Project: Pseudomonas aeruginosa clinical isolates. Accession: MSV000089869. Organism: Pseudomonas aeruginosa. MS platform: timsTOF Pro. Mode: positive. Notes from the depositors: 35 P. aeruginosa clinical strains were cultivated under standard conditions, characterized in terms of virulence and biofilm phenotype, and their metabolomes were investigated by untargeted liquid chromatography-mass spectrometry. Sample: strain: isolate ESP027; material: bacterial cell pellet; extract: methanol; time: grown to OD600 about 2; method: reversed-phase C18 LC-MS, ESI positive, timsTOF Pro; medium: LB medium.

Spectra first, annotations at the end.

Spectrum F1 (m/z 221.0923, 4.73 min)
# Dominant (over 25%)
107.049 [C7H7O+], 130.066 [C9H8N+], 132.045 [C8H6NO+], 158.061 [C10H8NO+], 175.086 [C10H11N2O+]
# Intermediate (5 to 25%)
77.038 [C6H5+], 91.054 [C7H7+], 104.049 [C7H6N+], 105.044, 115.051 [C4H7N2O2+], 136.076 [C8H10NO+], 157.079
# Minor (up to 5%)
103.056, 159.062
Spectrum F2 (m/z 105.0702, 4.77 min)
# Dominant (over 25%)
51.023 [C4H3+], 77.038 [C6H5+], 79.054 [C6H7+], 103.055, 105.070 [precursor]
# Intermediate (5 to 25%)
50.014, 95.050
# Minor (up to 5%)
58.065, 75.022
Spectrum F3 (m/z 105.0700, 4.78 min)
# Dominant (over 25%)
51.023 [C4H3+], 77.038 [C6H5+], 79.054 [C6H7+], 103.054, 105.070 [precursor]
# Intermediate (5 to 25%)
50.015 [C4H2+•], 74.015, 95.049
# Minor (up to 5%)
55.936, 61.007, 67.963, 78.045
Spectrum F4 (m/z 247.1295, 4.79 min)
# Dominant (over 25%)
70.029 [C3H4NO+], 86.097 [C5H12N+], 88.039 [C3H6NO2+], 110.024 [C5H4NO2+], 132.103, 141.102 [C7H13N2O+], 166.086 [C9H12NO2+]
# Intermediate (5 to 25%)
69.069 [C5H9+], 84.082, 87.056 [C3H7N2O+], 87.100, 187.107 [C8H15N2O3+], 201.124 [C9H17N2O3+], 212.093 [C10H14NO4+]
Spectrum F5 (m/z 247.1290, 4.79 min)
# Dominant (over 25%)
70.028 [C3H4NO+], 86.096 [C5H12N+], 88.039 [C3H6NO2+], 110.024 [C5H4NO2+], 132.102 [C6H14NO2+], 166.087 [C9H12NO2+]
# Intermediate (5 to 25%)
70.065 [C4H8N+], 85.039 [C3H5N2O+], 87.056 [C3H7N2O+], 113.108 [C6H13N2+], 141.102 [C7H13N2O+], 187.109 [C8H15N2O3+], 201.124 [C9H17N2O3+], 212.095
Spectrum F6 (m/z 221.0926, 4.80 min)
# Dominant (over 25%)
77.038, 84.081 [C5H10N+], 107.050 [C7H7O+], 130.065 [C9H8N+], 132.044 [C8H6NO+], 158.060 [C10H8NO+], 175.090
# Intermediate (5 to 25%)
104.050 [C7H6N+], 115.052, 131.068, 136.076 [C8H10NO+], 157.077 [C10H9N2+], 159.064, 176.091
Spectrum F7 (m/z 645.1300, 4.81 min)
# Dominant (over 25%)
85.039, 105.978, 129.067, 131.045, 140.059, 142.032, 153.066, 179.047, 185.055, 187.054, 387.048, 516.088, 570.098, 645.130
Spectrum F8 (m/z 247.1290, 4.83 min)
# Dominant (over 25%)
86.096 [C5H12N+], 88.039 [C3H6NO2+], 132.102 [C6H14NO2+], 141.102 [C7H13N2O+], 166.087 [C9H12NO2+], 201.124 [C9H17N2O3+]
# Intermediate (5 to 25%)
70.028 [C3H4NO+], 110.025 [C5H4NO2+], 113.108 [C6H13N2+], 156.102 [C8H14NO2+], 183.113 [C9H15N2O2+], 184.097 [C9H14NO3+], 187.109, 212.092 [C10H14NO4+]
Spectrum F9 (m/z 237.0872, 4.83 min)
# Dominant (over 25%)
91.054 [C7H7+], 94.065 [C6H8N+], 118.065 [C8H8N+], 136.076 [C8H10NO+], 146.060 [C9H8NO+], 174.056 [C10H8NO2+], 192.066 [C10H10NO3+]
# Intermediate (5 to 25%)
74.024 [C2H4NO2+], 77.038, 92.050, 117.058, 120.045 [C7H6NO+], 132.044 [C8H6NO+], 150.055 [C8H8NO2+]
Spectrum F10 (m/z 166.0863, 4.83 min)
# Dominant (over 25%)
120.081 [C8H10N+ phenylalanine immonium]
# Intermediate (5 to 25%)
77.038 [C6H5+ phenyl], 91.055 [C7H7+ benzyl/tropylium], 103.054 [C8H7+], 105.045, 121.084
Spectrum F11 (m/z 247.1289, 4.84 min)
# Dominant (over 25%)
86.096 [C5H12N+], 88.039 [C3H6NO2+], 132.102 [C6H14NO2+], 141.103 [C7H13N2O+]
# Intermediate (5 to 25%)
69.070 [C5H9+], 70.029 [C3H4NO+], 110.025 [C5H4NO2+], 156.102 [C8H14NO2+], 166.086 [C9H12NO2+], 187.108 [C8H15N2O3+], 201.124 [C9H17N2O3+], 212.091 [C10H14NO4+]
# Minor (up to 5%)
87.100, 133.106
Spectrum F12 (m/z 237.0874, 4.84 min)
# Dominant (over 25%)
91.054 [C7H7+], 94.065 [C6H8N+], 118.066 [C8H8N+], 120.045 [C7H6NO+], 136.076 [C8H10NO+], 146.060 [C9H8NO+], 174.056 [C10H8NO2+], 192.066 [C10H10NO3+]
# Intermediate (5 to 25%)
65.038, 74.024 [C2H4NO2+], 99.008 [C4H3O3+], 117.057, 147.063, 150.055 [C8H8NO2+]
Spectrum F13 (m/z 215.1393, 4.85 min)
# Dominant (over 25%)
70.065 [C4H8N+], 72.080 [C4H10N+], 116.071 [C5H10NO2+]
# Intermediate (5 to 25%)
55.054 [C4H7+], 57.056
# Minor (up to 5%)
71.068, 84.081 [C5H10N+], 129.103 [C6H13N2O+]
Spectrum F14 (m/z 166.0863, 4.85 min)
# Dominant (over 25%)
120.081 [C8H10N+]
# Intermediate (5 to 25%)
77.038 [C6H5+], 79.054 [C6H7+], 91.055 [C7H7+], 103.055 [C8H7+], 105.045
Spectrum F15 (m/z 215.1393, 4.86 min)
# Dominant (over 25%)
70.065 [C4H8N+ pyrrolinium (proline/pyrrolidine immonium)], 72.081 [C4H10N+ valine immonium], 116.071 [C5H10NO2+]
# Intermediate (5 to 25%)
55.054 [C4H7+], 84.080 [C5H10N+], 86.097 [C5H12N+]
# Minor (up to 5%)
110.073
Spectrum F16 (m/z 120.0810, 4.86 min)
# Dominant (over 25%)
65.038 [C5H5+], 78.984, 103.054 [C8H7+], 120.081 [precursor]
# Intermediate (5 to 25%)
51.021, 59.978, 60.974, 73.076, 74.015, 77.038, 88.982, 91.054 [C7H7+], 92.049 [C6H6N+], 93.071 [C7H9+]
Spectrum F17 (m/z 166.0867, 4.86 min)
# Dominant (over 25%)
77.038 [C6H5+ phenyl], 120.081 [C8H10N+ phenylalanine immonium]
# Intermediate (5 to 25%)
79.054 [C6H7+], 91.054 [C7H7+ benzyl/tropylium], 103.054 [C8H7+], 105.045, 121.084
Spectrum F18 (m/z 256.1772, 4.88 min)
# Dominant (over 25%)
197.128 [C10H17N2O2+], 256.177 [precursor]
# Intermediate (5 to 25%)
70.064 [C4H8N+], 72.080 [C4H10N+], 98.060 [C5H8NO+], 169.134 [C9H17N2O+], 196.115, 198.131, 239.150 [C11H19N4O2+]
# Minor (up to 5%)
127.086 [C6H11N2O+]
Spectrum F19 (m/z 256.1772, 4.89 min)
# Dominant (over 25%)
197.129 [C10H17N2O2+], 256.177 [precursor]
# Intermediate (5 to 25%)
70.065 [C4H8N+], 98.060 [C5H8NO+], 169.134 [C9H17N2O+], 198.132, 239.151 [C11H19N4O2+]
# Minor (up to 5%)
72.080 [C4H10N+]
Spectrum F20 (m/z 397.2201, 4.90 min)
# Dominant (over 25%)
110.072 [C5H8N3+], 227.115 [C9H15N4O3+]
# Intermediate (5 to 25%)
83.060 [C4H7N2+], 86.096 [C5H12N+], 136.076 [C8H10NO+], 143.118 [C7H15N2O+], 209.104 [C9H13N4O2+], 228.117
# Minor (up to 5%)
69.070 [C5H9+], 156.078, 308.173 [C14H22N5O3+]

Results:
F1 (221.0923): Likely formula C11H12N2O3 ([M+H]+, ion C11H13N2O3+).
Structure candidates for C11H12N2O3 [M+H]+, most likely first: Oxindolylalanine, NC(CC1C(=O)Nc2ccccc21)C(=O)O (20%) | O=C1CNC(=O)C(Cc2ccc(O)cc2)N1 (3%) | other (77%)
F2 (105.0702): The ion is C8H9+.
F3 (105.0700): The ion is C8H9+.
F4 (247.1295): C10H18N2O5, [M+H]+: aspartylleucine or an isomer (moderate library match). CC(C)CC(NC(=O)C(N)CC(=O)O)C(=O)O. Belongs to Organic acids and derivatives > Carboxylic acids and derivatives.
F5 (247.1290): Tentative: aspartylleucine (C10H18N2O5, [M+H]+), CC(C)CC(NC(=O)C(N)CC(=O)O)C(=O)O, or a close isomer. (Organic acids and derivatives > Carboxylic acids and derivatives)
F6 (221.0926): Likely formula C11H12N2O3 ([M+H]+, ion C11H13N2O3+).
Structure candidates for C11H12N2O3 [M+H]+, most likely first: Oxindolylalanine, NC(CC1C(=O)Nc2ccccc21)C(=O)O (19%) | O=C1CNC(=O)C(Cc2ccc(O)cc2)N1 (3%) | other (78%)
F7 (645.1300): No annotation.
F8 (247.1290): [M+H]+ of aspartylleucine (C10H18N2O5); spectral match. CC(C)CC(NC(=O)C(N)CC(=O)O)C(=O)O Stereochemistry is not determined. Belongs to Organic acids and derivatives > Carboxylic acids and derivatives.
F9 (237.0872): C11H12N2O4, seen as [M+H]+. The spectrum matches Formylkynurenine, NC(CC(=O)c1ccccc1NC=O)C(=O)O (MSI level 2). Belongs to Organooxygen compounds.
F10 (166.0863): [M+H]+ of C9H11NO2: Phenylalanine, NC(Cc1ccccc1)C(=O)O. Likely class: Carboxylic acids and derivatives.
Structure candidates for C9H11NO2 [M+H]+, most likely first: Phenylalanine, NC(Cc1ccccc1)C(=O)O (92%) | other (8%)
F11 (247.1289): Putatively aspartylleucine (C10H18N2O5, [M+H]+): O=C(O)C(CC(C)C)NC(=O)C(N)CC(=O)O A positional isomer or stereoisomer could give the same spectrum. Compound class: Organic acids and derivatives / Carboxylic acids and derivatives.
F12 (237.0874): C11H12N2O4, seen as [M+H]+. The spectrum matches Formylkynurenine, NC(CC(=O)c1ccccc1NC=O)C(=O)O (MSI level 2). Belongs to Organic oxygen compounds / Organooxygen compounds.
F13 (215.1393): [M+H]+ of C10H18N2O3. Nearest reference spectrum Valylproline, CC(C)C(N)C(=O)N1CCCC1C(=O)O; the fit is partial, so an isomer is as likely. (Organic acids and derivatives / Carboxylic acids and derivatives)
F14 (166.0863): The ion is C9H12NO2+. Likely class: Carboxylic acids and derivatives. May be an in-source fragment of F8.
F15 (215.1393): Putatively Valylproline (C10H18N2O3, [M+H]+): CC(C)C(N)C(=O)N1CCCC1C(=O)O. (Carboxylic acids and derivatives)
F16 (120.0810): The ion is C8H10N+. Possibly formed in the source.
F17 (166.0867): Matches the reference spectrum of Phenylalanine. Formula C9H11NO2, ion [M+H]+, structure NC(Cc1ccccc1)C(=O)O. Compound class: Organic acids and derivatives / Carboxylic acids and derivatives. Co-elutes with F11, which gives this ion as a fragment: possibly formed in the source.
F18 (256.1772): Likely formula C11H21N5O2 ([M+H]+, ion C11H22N5O2+). Likely class: Carboxylic acids and derivatives.
Structure candidates for C11H21N5O2 [M+H]+, most likely first: CC(C)C1NC(=O)C(CCCNC(=N)N)NC1=O (in silico) (18%) | other (82%)
F19 (256.1772): Likely formula C11H21N5O2 ([M+H]+, ion C11H22N5O2+). Likely class: Carboxylic acids and derivatives.
Structure candidates for C11H21N5O2 [M+H]+, most likely first: CC(C)C1NC(=O)C(CCCNC(=N)N)NC1=O (in silico) (18%) | other (82%)
F20 (397.2201): Likely formula C17H28N6O5 ([M+H]+, ion C17H29N6O5+). Likely class: Polypeptides.
Structure candidates for C17H28N6O5 [M+H]+, most likely first: CC(C)CC(NC(=O)CN)C(=O)NC(Cc1cnc[nH]1)C(=O)NC(C)C(=O)O (in silico) (12%) | CCC(C)C(NC(=O)CN)C(=O)NC(Cc1cnc[nH]1)C(=O)NC(C)C(=O)O (in silico) (10%) | other (78%)
